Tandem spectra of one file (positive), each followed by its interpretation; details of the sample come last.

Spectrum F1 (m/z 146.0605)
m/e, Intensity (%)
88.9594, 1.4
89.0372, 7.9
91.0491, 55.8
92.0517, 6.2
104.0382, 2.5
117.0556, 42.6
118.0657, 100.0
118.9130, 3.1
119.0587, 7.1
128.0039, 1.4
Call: The ion is C9H8NO+. Elutes at 598 s.
Peak assignments: 89.0372: C7H5+ loss of C2H3NO | 118.0657: C8H8N+ loss of CO

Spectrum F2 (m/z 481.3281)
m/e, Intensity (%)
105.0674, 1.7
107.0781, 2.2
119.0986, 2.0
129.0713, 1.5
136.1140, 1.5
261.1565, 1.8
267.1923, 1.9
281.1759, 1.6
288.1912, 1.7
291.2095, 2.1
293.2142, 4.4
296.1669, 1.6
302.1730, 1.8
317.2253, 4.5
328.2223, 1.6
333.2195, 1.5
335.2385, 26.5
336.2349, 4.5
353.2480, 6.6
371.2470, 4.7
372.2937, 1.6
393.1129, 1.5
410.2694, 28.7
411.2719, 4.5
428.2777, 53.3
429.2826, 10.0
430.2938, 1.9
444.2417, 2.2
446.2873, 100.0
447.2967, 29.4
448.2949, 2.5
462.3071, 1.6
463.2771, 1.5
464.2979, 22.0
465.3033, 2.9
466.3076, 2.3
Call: Likely formula C26H41NO6 ([M+NH4]+, ion C26H45N2O6+). Likely class: Steroids and steroid derivatives. Elutes at 782 s.
Structure candidates for C26H41NO6 [M+NH4]+, most likely first: 7-oxo-glycodeoxycholate, CC(CCC(=O)NCC(=O)O)C1CCC2C3C(=O)CC4CC(O)CCC4(C)C3CC(O)C12C: 24% | not listed: 76%
Peak assignments: 317.2253: C24H29+ | 336.2349: C16H34NO6+ | 353.2480: C24H33O2+ | 410.2694: C26H36NO3+ loss of H9NO3 | 428.2777: C26H38NO4+ loss of 2 H2O + NH3 | 446.2873: C26H40NO5+ loss of H2O + NH3 | 464.2979: C26H42NO6+ loss of NH3

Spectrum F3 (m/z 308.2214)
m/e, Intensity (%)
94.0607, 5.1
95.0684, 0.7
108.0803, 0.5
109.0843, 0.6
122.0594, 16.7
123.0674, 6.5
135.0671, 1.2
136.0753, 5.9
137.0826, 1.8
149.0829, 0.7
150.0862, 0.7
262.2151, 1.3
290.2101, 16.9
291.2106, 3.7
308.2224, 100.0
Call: Likely formula C18H29NO3 ([M+H]+, ion C18H30NO3+). Elutes at 671 s.
Structure candidates for C18H29NO3 [M+H]+, most likely first: 1-hydroxy-12-(5-hydroxy-6-methylpyridin-2-yl)dodecan-6-one, Cc1nc(CCCCCCC(=O)CCCCCO)ccc1O: 18% | Cc1ccc(O)c(CCCCCCCCCCCC(=O)O)n1 (in silico): 4% | not listed: 78%
Peak assignments: 122.0594: C7H8NO+ | 136.0753: C8H10NO+ | 262.2151: C17H28NO+ loss of CH2O2 | 290.2101: C18H28NO2+ loss of H2O | 308.2224: precursor

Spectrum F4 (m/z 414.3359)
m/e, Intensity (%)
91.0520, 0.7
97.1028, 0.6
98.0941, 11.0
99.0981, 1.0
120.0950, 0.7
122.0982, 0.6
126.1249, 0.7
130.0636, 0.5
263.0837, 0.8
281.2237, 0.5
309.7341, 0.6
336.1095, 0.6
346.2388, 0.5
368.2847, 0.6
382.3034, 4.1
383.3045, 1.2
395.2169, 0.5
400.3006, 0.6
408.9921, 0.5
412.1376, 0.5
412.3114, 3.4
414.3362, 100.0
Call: Likely formula C27H43NO2 ([M+H]+, ion C27H44NO2+). Likely class: Steroids and steroid derivatives. Elutes at 656 s.
Structure candidates for C27H43NO2 [M+H]+, most likely first: Ebeiedinone, CC1CCC2C(C)C3CCC4C(CC5C4CC(=O)C4CC(O)CCC45C)C3CN2C1: 14% | Veralkamine, CC1CCC(C(C)C2(C)C3=CCC4C(CC=C5CC(O)CCC54C)C3CC2O)NC1: 3% | not listed: 83%
Peak assignments: 91.0520: C7H7+ | 98.0941: C6H12N+ | 130.0636: C9H8N+ | 281.2237: C21H29+ | 414.3362: precursor

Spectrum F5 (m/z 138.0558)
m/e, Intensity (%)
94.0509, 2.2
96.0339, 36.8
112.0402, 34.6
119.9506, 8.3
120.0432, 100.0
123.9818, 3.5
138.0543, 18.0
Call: The ion is C7H8NO2+. Elutes at 365 s.
Peak assignments: 112.0402: C5H6NO2+ loss of C2H2 | 120.0432: C7H6NO+ loss of H2O | 138.0543: precursor

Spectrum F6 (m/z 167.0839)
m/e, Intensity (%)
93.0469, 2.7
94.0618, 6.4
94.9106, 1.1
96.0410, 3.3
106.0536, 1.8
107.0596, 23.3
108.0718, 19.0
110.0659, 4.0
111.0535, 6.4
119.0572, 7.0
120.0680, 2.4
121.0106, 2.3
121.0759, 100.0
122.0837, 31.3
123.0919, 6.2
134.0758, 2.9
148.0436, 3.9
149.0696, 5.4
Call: Likely formula C8H10N2O2 ([M+H]+, ion C8H11N2O2+). Elutes at 351 s.
Peak assignments: 107.0596: C6H7N2+ loss of C2H4O2 | 111.0535: C5H7N2O+ loss of C3H4O | 121.0759: C7H9N2+ loss of CH2O2 | 123.0919: C7H11N2+ loss of CO2 | 149.0696: C8H9N2O+ loss of H2O

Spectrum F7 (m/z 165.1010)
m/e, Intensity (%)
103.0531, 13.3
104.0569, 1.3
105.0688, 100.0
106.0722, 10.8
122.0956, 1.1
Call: Likely formula C9H12N2O ([M+H]+, ion C9H13N2O+). Likely class: Benzene and substituted derivatives. Elutes at 700 s.
Structure candidates for C9H12N2O [M+H]+, most likely first: O=CNNCCc1ccccc1 (in silico): 13% | Phenethylurea, NC(=O)NCCc1ccccc1: 9% | N-amino-N-(2-phenylethyl)formamide, NN(C=O)CCc1ccccc1: 5% | N-methyl-N-(2-phenylethyl)nitrous amide, CN(CCc1ccccc1)N=O: 3% | not listed: 70%
Peak assignments: 103.0531: C8H7+ loss of CH6N2O | 105.0688: C8H9+ loss of CH4N2O

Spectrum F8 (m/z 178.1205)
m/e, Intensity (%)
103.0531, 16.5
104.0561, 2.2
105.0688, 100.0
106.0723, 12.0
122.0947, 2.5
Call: The ion is C11H16NO+. Likely class: Benzene and substituted derivatives. Elutes at 785 s.
Peak assignments: 103.0531: C8H7+ loss of C3H9NO | 105.0688: C8H9+ loss of C3H7NO

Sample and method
Species: Bacteria (unidentified marine isolate)
MS platform: micrOTOF-Q II
This injection: insecticidal activity class: C; medium: A1 liquid medium; extract: ethyl acetate; material: bacterial culture extract; method: C18 reverse phase, ESI positive, micrOTOF-Q II
Dataset: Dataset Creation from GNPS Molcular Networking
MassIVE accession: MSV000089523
